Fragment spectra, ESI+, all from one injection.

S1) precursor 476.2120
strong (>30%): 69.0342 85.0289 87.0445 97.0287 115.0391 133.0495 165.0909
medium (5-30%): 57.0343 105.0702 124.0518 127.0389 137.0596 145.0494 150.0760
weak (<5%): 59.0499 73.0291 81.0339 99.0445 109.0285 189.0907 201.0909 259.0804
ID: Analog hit: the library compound | CC(C)=CCc1cc(OC2OC(COC3OCC(O)(CO)C3O)C(O)C(O)C2O)ccc1O | [M+NH4]+ | delta -14.0157 | -CH2. Formula C21H30O11, [M+NH4]+. Suggests one CH2 fewer (demethylated form or lower homolog). The scaffold is a hypothesis. Energy setting: 27.5.
Assigned peaks: 57.0343 C3H5O+; 59.0499 C3H7O+; 69.0342 C4H5O+; 73.0291 C3H5O2+; 85.0289 C4H5O2+; 87.0445 C4H7O2+; 97.0287 C5H5O2+; 109.0285 C6H5O2+; 115.0391 C5H7O3+; 127.0389 C6H7O3+; 133.0495 C5H9O4+; 145.0494 C6H9O4+; 150.0760 C5H12NO4+; 165.0909 C10H13O2+; 189.0907 C12H13O2+; 259.0804 C11H15O7+

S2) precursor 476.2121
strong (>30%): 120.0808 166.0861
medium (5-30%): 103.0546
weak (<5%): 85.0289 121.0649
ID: Formula only (level 4): ion C21H34NO11+; adduct uncertain. Energy setting: 27.5.
Assigned peaks: 103.0546 C8H7+; 121.0649 C8H9O+; 166.0861 C9H12NO2+

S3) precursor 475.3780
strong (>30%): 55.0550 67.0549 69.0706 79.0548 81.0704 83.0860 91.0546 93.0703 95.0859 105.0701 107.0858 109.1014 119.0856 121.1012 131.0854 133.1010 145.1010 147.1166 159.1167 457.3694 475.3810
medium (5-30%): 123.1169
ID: Composition C30H51O4+; not identified further. (p = 0.99). Energy setting: 27.5.
Assigned peaks: 55.0550 C4H7+; 67.0549 C5H7+; 69.0706 C5H9+; 79.0548 C6H7+; 81.0704 C6H9+; 83.0860 C6H11+; 91.0546 C7H7+; 93.0703 C7H9+; 95.0859 C7H11+; 105.0701 C8H9+; 107.0858 C8H11+; 109.1014 C8H13+; 119.0856 C9H11+; 121.1012 C9H13+; 123.1169 C9H15+; 131.0854 C10H11+; 133.1010 C10H13+; 145.1010 C11H13+; 147.1166 C11H15+; 159.1167 C12H15+; 457.3694 C30H49O3+ loss of H2O; 475.3810 C30H51O4+ (precursor)

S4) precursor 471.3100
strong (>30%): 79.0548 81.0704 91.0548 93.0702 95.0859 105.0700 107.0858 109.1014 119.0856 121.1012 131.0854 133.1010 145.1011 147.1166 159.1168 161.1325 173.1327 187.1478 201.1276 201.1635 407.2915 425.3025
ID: Composition C29H43O5+; not identified further. (p = 0.99). Energy setting: 27.5.
Assigned peaks: 79.0548 C6H7+; 81.0704 C6H9+; 91.0548 C7H7+; 93.0702 C7H9+; 95.0859 C7H11+; 105.0700 C8H9+; 107.0858 C8H11+; 109.1014 C8H13+; 119.0856 C9H11+; 121.1012 C9H13+; 131.0854 C10H11+; 133.1010 C10H13+; 145.1011 C11H13+; 147.1166 C11H15+; 159.1168 C12H15+; 161.1325 C12H17+; 173.1327 C13H17+; 187.1478 C14H19+; 201.1276 C14H17O+; 201.1635 C15H21+

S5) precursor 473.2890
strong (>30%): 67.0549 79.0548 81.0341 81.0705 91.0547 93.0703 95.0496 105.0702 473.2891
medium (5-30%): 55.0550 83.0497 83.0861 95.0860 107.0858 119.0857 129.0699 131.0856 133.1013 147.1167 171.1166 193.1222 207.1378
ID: Composition C28H41O6+; not identified further. (p = 0.98). Energy setting: 27.5.
Assigned peaks: 55.0550 C4H7+; 67.0549 C5H7+; 79.0548 C6H7+; 81.0341 C5H5O+; 81.0705 C6H9+; 83.0497 C5H7O+; 83.0861 C6H11+; 91.0547 C7H7+; 93.0703 C7H9+; 95.0496 C6H7O+; 95.0860 C7H11+; 105.0702 C8H9+; 107.0858 C8H11+; 119.0857 C9H11+; 129.0699 C10H9+; 131.0856 C10H11+; 133.1013 C10H13+; 147.1167 C11H15+; 171.1166 C13H15+; 193.1222 C12H17O2+; 207.1378 C13H19O2+; 473.2891 C28H41O6+ (precursor)

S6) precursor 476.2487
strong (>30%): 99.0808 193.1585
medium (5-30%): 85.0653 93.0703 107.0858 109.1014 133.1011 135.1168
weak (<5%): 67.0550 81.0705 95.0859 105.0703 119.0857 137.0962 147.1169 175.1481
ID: Likely formula C22H34O10 ([M+NH4]+, ion C22H38NO10+). (p = 0.98). Energy setting: 27.5.
Assigned peaks: 67.0550 C5H7+; 81.0705 C6H9+; 85.0653 C5H9O+; 93.0703 C7H9+; 95.0859 C7H11+; 99.0808 C6H11O+; 107.0858 C8H11+; 109.1014 C8H13+; 133.1011 C10H13+; 135.1168 C10H15+; 137.0962 C9H13O+; 175.1481 C13H19+; 193.1585 C13H21O+

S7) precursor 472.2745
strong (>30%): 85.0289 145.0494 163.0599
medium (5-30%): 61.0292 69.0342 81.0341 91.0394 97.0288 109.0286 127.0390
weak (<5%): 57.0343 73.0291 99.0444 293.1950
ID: Likely formula C20H38O11 ([M+NH4]+, ion C20H42NO11+). (p = 0.98). Energy setting: 27.5.
Assigned peaks: 57.0343 C3H5O+; 61.0292 C2H5O2+; 69.0342 C4H5O+; 81.0341 C5H5O+; 85.0289 C4H5O2+; 91.0394 C3H7O3+; 97.0288 C5H5O2+; 99.0444 C5H7O2+; 109.0286 C6H5O2+; 127.0390 C6H7O3+; 145.0494 C6H9O4+; 163.0599 C6H11O5+
Chance of each structure for C20H38O11 [M+NH4]+: CCCCCCCCOC1OC(CO)C(OC2OC(CO)C(O)C(O)C2O)C(O)C1O, p=18%; something else, p=82%

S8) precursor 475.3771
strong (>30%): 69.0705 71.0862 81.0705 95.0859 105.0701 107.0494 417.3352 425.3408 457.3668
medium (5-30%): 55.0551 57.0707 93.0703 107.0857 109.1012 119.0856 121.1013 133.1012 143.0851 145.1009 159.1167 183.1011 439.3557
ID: Composition C30H51O4+; not identified further. Class: Steroids and steroid derivatives. (p = 1.00). Energy setting: 27.5.
Assigned peaks: 55.0551 C4H7+; 57.0707 C4H9+; 69.0705 C5H9+; 71.0862 C5H11+; 81.0705 C6H9+; 93.0703 C7H9+; 95.0859 C7H11+; 105.0701 C8H9+; 107.0494 C7H7O+; 107.0857 C8H11+; 109.1012 C8H13+; 119.0856 C9H11+; 121.1013 C9H13+; 133.1012 C10H13+; 143.0851 C11H11+; 145.1009 C11H13+; 159.1167 C12H15+; 183.1011 C10H15O3+; 417.3352 C27H45O3+ loss of C3H6O; 425.3408 C29H45O2+ loss of CH6O2; 439.3557 C30H47O2+ loss of 2 H2O; 457.3668 C30H49O3+ loss of H2O

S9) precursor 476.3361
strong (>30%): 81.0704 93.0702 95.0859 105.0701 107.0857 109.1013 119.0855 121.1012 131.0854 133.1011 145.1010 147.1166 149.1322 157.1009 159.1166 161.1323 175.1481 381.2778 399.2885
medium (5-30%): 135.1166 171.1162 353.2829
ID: Composition C28H46NO5+; not identified further. (p = 0.99). Energy setting: 27.5.
Assigned peaks: 81.0704 C6H9+; 93.0702 C7H9+; 95.0859 C7H11+; 105.0701 C8H9+; 107.0857 C8H11+; 109.1013 C8H13+; 119.0855 C9H11+; 121.1012 C9H13+; 131.0854 C10H11+; 133.1011 C10H13+; 135.1166 C10H15+; 145.1010 C11H13+; 147.1166 C11H15+; 149.1322 C11H17+; 157.1009 C12H13+; 159.1166 C12H15+; 161.1323 C12H17+; 171.1162 C13H15+; 175.1481 C13H19+; 353.2829 C25H37O+ loss of C3H9NO4; 381.2778 C26H37O2+ loss of C2H9NO3; 399.2885 C26H39O3+ loss of C2H7NO2

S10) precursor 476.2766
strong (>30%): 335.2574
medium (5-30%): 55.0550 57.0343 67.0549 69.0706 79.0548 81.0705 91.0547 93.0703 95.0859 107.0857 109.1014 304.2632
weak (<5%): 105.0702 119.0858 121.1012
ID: [M+H]+ of LPE 18:3, C23H42NO7P (rule-based lipid annotation). The chain is known only by its carbons and double bonds. Energy setting: 27.5.
Assigned peaks: 55.0550 C4H7+; 57.0343 C3H5O+; 67.0549 C5H7+; 69.0706 C5H9+; 79.0548 C6H7+; 81.0705 C6H9+; 91.0547 C7H7+; 93.0703 C7H9+; 95.0859 C7H11+; 107.0857 C8H11+; 109.1014 C8H13+; 121.1012 C9H13+; 304.2632 C20H34NO+ loss of C3H9O6P; 335.2574 C21H35O3+ loss of C2H8NO4P

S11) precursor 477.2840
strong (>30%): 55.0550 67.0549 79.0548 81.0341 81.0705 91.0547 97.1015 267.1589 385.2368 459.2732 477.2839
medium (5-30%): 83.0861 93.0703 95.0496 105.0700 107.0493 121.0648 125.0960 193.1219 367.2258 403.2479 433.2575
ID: Composition C27H41O7+; not identified further. (p = 0.95). Energy setting: 27.5.
Assigned peaks: 55.0550 C4H7+; 67.0549 C5H7+; 79.0548 C6H7+; 81.0341 C5H5O+; 81.0705 C6H9+; 83.0861 C6H11+; 91.0547 C7H7+; 93.0703 C7H9+; 95.0496 C6H7O+; 97.1015 C7H13+; 105.0700 C8H9+; 107.0493 C7H7O+; 121.0648 C8H9O+; 125.0960 C8H13O+; 193.1219 C12H17O2+; 267.1589 C15H23O4+; 367.2258 C24H31O3+ loss of C3H10O4; 385.2368 C24H33O4+ loss of C3H8O3; 403.2479 C24H35O5+ loss of C3H6O2; 433.2575 C25H37O6+ loss of C2H4O; 459.2732 C27H39O6+ loss of H2O; 477.2839 C27H41O7+ (precursor)

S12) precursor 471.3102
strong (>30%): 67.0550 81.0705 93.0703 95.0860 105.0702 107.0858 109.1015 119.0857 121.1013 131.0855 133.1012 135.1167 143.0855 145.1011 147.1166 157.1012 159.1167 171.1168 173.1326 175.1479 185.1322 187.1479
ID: Tentative composition C29H43O5+. (p = 0.50). Energy setting: 27.5.
Assigned peaks: 67.0550 C5H7+; 81.0705 C6H9+; 93.0703 C7H9+; 95.0860 C7H11+; 105.0702 C8H9+; 107.0858 C8H11+; 109.1015 C8H13+; 119.0857 C9H11+; 121.1013 C9H13+; 131.0855 C10H11+; 133.1012 C10H13+; 135.1167 C10H15+; 143.0855 C11H11+; 145.1011 C11H13+; 147.1166 C11H15+; 157.1012 C12H13+; 159.1167 C12H15+; 171.1168 C13H15+; 173.1326 C13H17+; 175.1479 C13H19+; 185.1322 C14H17+; 187.1479 C14H19+

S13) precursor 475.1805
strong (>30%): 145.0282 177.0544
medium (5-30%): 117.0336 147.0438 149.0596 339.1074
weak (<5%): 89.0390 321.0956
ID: Likely formula C21H30O12 ([M+H]+, ion C21H31O12+). (p = 0.98). Energy setting: 27.5.
Assigned peaks: 117.0336 C8H5O+; 145.0282 C9H5O2+; 147.0438 C9H7O2+; 149.0596 C9H9O2+; 177.0544 C10H9O3+; 339.1074 C16H19O8+ loss of C5H12O4

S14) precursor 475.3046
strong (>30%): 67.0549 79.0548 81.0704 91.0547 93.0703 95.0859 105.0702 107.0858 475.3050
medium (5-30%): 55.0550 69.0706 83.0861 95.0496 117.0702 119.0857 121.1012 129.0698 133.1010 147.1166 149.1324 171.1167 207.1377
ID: Tentative composition C28H43O6+. (p = 0.59). Energy setting: 27.5.
Assigned peaks: 55.0550 C4H7+; 67.0549 C5H7+; 69.0706 C5H9+; 79.0548 C6H7+; 81.0704 C6H9+; 83.0861 C6H11+; 91.0547 C7H7+; 93.0703 C7H9+; 95.0496 C6H7O+; 95.0859 C7H11+; 105.0702 C8H9+; 107.0858 C8H11+; 117.0702 C9H9+; 119.0857 C9H11+; 121.1012 C9H13+; 129.0698 C10H9+; 133.1010 C10H13+; 147.1166 C11H15+; 149.1324 C11H17+; 171.1167 C13H15+; 207.1377 C13H19O2+; 475.3050 C28H43O6+ (precursor)

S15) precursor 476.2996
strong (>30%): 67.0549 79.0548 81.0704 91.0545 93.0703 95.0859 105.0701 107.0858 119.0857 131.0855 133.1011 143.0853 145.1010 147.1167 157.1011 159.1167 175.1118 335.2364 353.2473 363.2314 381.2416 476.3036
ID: Composition C27H42NO6+; not identified further. (p = 0.99). Energy setting: 27.5.
Assigned peaks: 67.0549 C5H7+; 79.0548 C6H7+; 81.0704 C6H9+; 91.0545 C7H7+; 93.0703 C7H9+; 95.0859 C7H11+; 105.0701 C8H9+; 107.0858 C8H11+; 119.0857 C9H11+; 131.0855 C10H11+; 133.1011 C10H13+; 143.0853 C11H11+; 145.1010 C11H13+; 147.1167 C11H15+; 157.1011 C12H13+; 159.1167 C12H15+; 175.1118 C12H15O+; 335.2364 C24H31O+ loss of C3H11NO5; 353.2473 C24H33O2+ loss of C3H9NO4; 363.2314 C25H31O2+ loss of C2H11NO4; 381.2416 C25H33O3+ loss of C2H9NO3; 476.3036 C27H42NO6+ (precursor)

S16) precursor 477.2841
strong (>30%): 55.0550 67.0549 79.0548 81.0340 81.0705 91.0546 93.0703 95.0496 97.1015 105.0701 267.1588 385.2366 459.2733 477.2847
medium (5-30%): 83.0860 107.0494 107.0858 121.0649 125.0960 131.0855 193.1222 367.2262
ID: Composition C27H41O7+; not identified further. (p = 0.95). Energy setting: 27.5.
Assigned peaks: 55.0550 C4H7+; 67.0549 C5H7+; 79.0548 C6H7+; 81.0340 C5H5O+; 81.0705 C6H9+; 83.0860 C6H11+; 91.0546 C7H7+; 93.0703 C7H9+; 95.0496 C6H7O+; 97.1015 C7H13+; 105.0701 C8H9+; 107.0494 C7H7O+; 107.0858 C8H11+; 121.0649 C8H9O+; 125.0960 C8H13O+; 131.0855 C10H11+; 193.1222 C12H17O2+; 267.1588 C15H23O4+; 367.2262 C24H31O3+ loss of C3H10O4; 385.2366 C24H33O4+ loss of C3H8O3; 459.2733 C27H39O6+ loss of H2O; 477.2847 C27H41O7+ (precursor)

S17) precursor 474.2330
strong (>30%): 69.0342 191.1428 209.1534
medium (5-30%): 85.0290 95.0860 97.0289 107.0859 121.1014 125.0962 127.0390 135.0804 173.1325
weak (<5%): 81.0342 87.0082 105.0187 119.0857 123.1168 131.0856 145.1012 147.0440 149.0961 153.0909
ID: Likely formula C22H32O10 ([M+NH4]+, ion C22H36NO10+). (p = 0.97). Energy setting: 27.5.
Assigned peaks: 69.0342 C4H5O+; 81.0342 C5H5O+; 85.0290 C4H5O2+; 95.0860 C7H11+; 97.0289 C5H5O2+; 105.0187 C3H5O4+; 107.0859 C8H11+; 121.1014 C9H13+; 123.1168 C9H15+; 125.0962 C8H13O+; 127.0390 C6H7O3+; 131.0856 C10H11+; 135.0804 C9H11O+; 145.1012 C11H13+; 147.0440 C9H7O2+; 149.0961 C10H13O+; 153.0909 C9H13O2+; 173.1325 C13H17+; 191.1428 C13H19O+; 209.1534 C13H21O2+

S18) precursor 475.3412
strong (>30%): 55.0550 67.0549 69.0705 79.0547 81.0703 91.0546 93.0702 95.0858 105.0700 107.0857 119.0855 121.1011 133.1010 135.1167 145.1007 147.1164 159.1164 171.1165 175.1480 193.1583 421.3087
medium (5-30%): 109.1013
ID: Tentative composition C29H47O5+. (p = 0.65). Energy setting: 27.5.
Assigned peaks: 55.0550 C4H7+; 67.0549 C5H7+; 69.0705 C5H9+; 79.0547 C6H7+; 81.0703 C6H9+; 91.0546 C7H7+; 93.0702 C7H9+; 95.0858 C7H11+; 105.0700 C8H9+; 107.0857 C8H11+; 109.1013 C8H13+; 119.0855 C9H11+; 121.1011 C9H13+; 133.1010 C10H13+; 135.1167 C10H15+; 145.1007 C11H13+; 147.1164 C11H15+; 159.1164 C12H15+; 171.1165 C13H15+; 175.1480 C13H19+; 193.1583 C13H21O+; 421.3087 C29H41O2+ loss of 3 H2O

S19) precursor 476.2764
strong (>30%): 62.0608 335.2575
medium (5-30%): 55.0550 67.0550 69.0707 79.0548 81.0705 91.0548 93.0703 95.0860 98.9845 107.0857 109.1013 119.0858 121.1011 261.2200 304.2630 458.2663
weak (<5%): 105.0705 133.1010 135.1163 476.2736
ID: Fragments are those of a lysophosphatidylethanolamine. Mass fits LPE 18:3, C23H42NO7P, as [M+H]+. Energy setting: 27.5.
Assigned peaks: 55.0550 C4H7+; 62.0608 C2H8NO+; 67.0550 C5H7+; 69.0707 C5H9+; 79.0548 C6H7+; 81.0705 C6H9+; 91.0548 C7H7+; 93.0703 C7H9+; 95.0860 C7H11+; 98.9845 H4O4P+; 105.0705 C8H9+; 107.0857 C8H11+; 109.1013 C8H13+; 119.0858 C9H11+; 121.1011 C9H13+; 133.1010 C10H13+; 135.1163 C10H15+; 304.2630 C20H34NO+ loss of C3H9O6P; 335.2575 C21H35O3+ loss of C2H8NO4P; 458.2663 C23H41NO6P+ loss of H2O; 476.2736 C23H43NO7P+ (precursor)

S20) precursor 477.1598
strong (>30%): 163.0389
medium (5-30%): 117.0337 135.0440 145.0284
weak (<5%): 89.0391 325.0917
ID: Composition C20H29O13+; not identified further. (p = 1.00). Energy setting: 27.5.
Assigned peaks: 89.0391 C7H5+; 117.0337 C8H5O+; 135.0440 C8H7O2+; 145.0284 C9H5O2+; 163.0389 C9H7O3+; 325.0917 C15H17O8+ loss of C5H12O5

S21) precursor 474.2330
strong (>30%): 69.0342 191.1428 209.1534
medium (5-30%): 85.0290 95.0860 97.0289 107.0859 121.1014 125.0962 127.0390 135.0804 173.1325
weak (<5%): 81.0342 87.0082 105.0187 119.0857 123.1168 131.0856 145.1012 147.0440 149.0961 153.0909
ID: Likely formula C22H32O10 ([M+NH4]+, ion C22H36NO10+). (p = 0.97). Energy setting: 27.5.
Assigned peaks: 69.0342 C4H5O+; 81.0342 C5H5O+; 85.0290 C4H5O2+; 95.0860 C7H11+; 97.0289 C5H5O2+; 105.0187 C3H5O4+; 107.0859 C8H11+; 121.1014 C9H13+; 123.1168 C9H15+; 125.0962 C8H13O+; 127.0390 C6H7O3+; 131.0856 C10H11+; 135.0804 C9H11O+; 145.1012 C11H13+; 147.0440 C9H7O2+; 149.0961 C10H13O+; 153.0909 C9H13O2+; 173.1325 C13H17+; 191.1428 C13H19O+; 209.1534 C13H21O2+

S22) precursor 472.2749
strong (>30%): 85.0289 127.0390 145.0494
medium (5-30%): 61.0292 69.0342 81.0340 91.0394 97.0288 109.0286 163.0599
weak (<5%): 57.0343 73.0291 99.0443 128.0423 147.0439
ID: Likely formula C20H38O11 ([M+NH4]+, ion C20H42NO11+). (p = 0.96). Energy setting: 27.5.
Assigned peaks: 57.0343 C3H5O+; 61.0292 C2H5O2+; 69.0342 C4H5O+; 73.0291 C3H5O2+; 81.0340 C5H5O+; 85.0289 C4H5O2+; 91.0394 C3H7O3+; 97.0288 C5H5O2+; 109.0286 C6H5O2+; 127.0390 C6H7O3+; 145.0494 C6H9O4+; 163.0599 C6H11O5+
Chance of each structure for C20H38O11 [M+NH4]+: CCCCCCCCOC1OC(CO)C(OC2OC(CO)C(O)C(O)C2O)C(O)C1O, p=18%; something else, p=82%

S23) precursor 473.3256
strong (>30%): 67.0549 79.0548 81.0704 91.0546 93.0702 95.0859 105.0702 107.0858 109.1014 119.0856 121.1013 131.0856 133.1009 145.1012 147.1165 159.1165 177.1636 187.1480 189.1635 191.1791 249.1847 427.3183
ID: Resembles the [M+H-H2O]+ spectrum of Asiatic Acid (CC1CCC2(C(=O)O)CCC3(C)C(=CCC4C5(C)CC(O)C(O)C(C)(CO)C5CCC43C)C2C1C, m/z 471.3469); the precursor differs by +O -CH2. Ion formula C29H45O5+. The scaffold is a hypothesis. Energy setting: 27.5.
Assigned peaks: 67.0549 C5H7+; 79.0548 C6H7+; 81.0704 C6H9+; 91.0546 C7H7+; 93.0702 C7H9+; 95.0859 C7H11+; 105.0702 C8H9+; 107.0858 C8H11+; 109.1014 C8H13+; 119.0856 C9H11+; 121.1013 C9H13+; 131.0856 C10H11+; 133.1009 C10H13+; 145.1012 C11H13+; 147.1165 C11H15+; 159.1165 C12H15+; 177.1636 C13H21+; 187.1480 C14H19+; 189.1635 C14H21+; 191.1791 C14H23+

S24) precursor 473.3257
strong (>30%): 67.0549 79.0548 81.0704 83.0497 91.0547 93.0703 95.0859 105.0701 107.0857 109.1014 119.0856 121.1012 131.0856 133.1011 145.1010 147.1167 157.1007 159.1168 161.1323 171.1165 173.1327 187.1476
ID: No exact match. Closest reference: Asiatic Acid, CC1CCC2(C(=O)O)CCC3(C)C(=CCC4C5(C)CC(O)C(O)C(C)(CO)C5CCC43C)C2C1C ([M+H-H2O]+ 471.3469), shifted by +1.9793 (+O -CH2). That gives C29H45O5+. The scaffold is a hypothesis. Energy setting: 27.5.
Assigned peaks: 67.0549 C5H7+; 79.0548 C6H7+; 81.0704 C6H9+; 83.0497 C5H7O+; 91.0547 C7H7+; 93.0703 C7H9+; 95.0859 C7H11+; 105.0701 C8H9+; 107.0857 C8H11+; 109.1014 C8H13+; 119.0856 C9H11+; 121.1012 C9H13+; 131.0856 C10H11+; 133.1011 C10H13+; 145.1010 C11H13+; 147.1167 C11H15+; 157.1007 C12H13+; 159.1168 C12H15+; 161.1323 C12H17+; 171.1165 C13H15+; 173.1327 C13H17+; 187.1476 C14H19+

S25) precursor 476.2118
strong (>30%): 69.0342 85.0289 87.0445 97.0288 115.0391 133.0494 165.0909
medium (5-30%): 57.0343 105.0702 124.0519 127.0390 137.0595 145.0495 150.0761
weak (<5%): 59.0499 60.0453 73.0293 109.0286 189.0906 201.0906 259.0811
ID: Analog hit: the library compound | CC(C)=CCc1cc(OC2OC(COC3OCC(O)(CO)C3O)C(O)C(O)C2O)ccc1O | [M+NH4]+ | delta -14.0157 | -CH2. Ion C21H34NO11+, neutral C21H30O11. Most simply one CH2 fewer (demethylated form or lower homolog), position undetermined. The formula is firmer than the structure. Energy setting: 27.5.
Assigned peaks: 57.0343 C3H5O+; 59.0499 C3H7O+; 69.0342 C4H5O+; 73.0293 C3H5O2+; 85.0289 C4H5O2+; 87.0445 C4H7O2+; 97.0288 C5H5O2+; 109.0286 C6H5O2+; 115.0391 C5H7O3+; 127.0390 C6H7O3+; 133.0494 C5H9O4+; 145.0495 C6H9O4+; 150.0761 C5H12NO4+; 165.0909 C10H13O2+; 189.0906 C12H13O2+; 259.0811 C11H15O7+
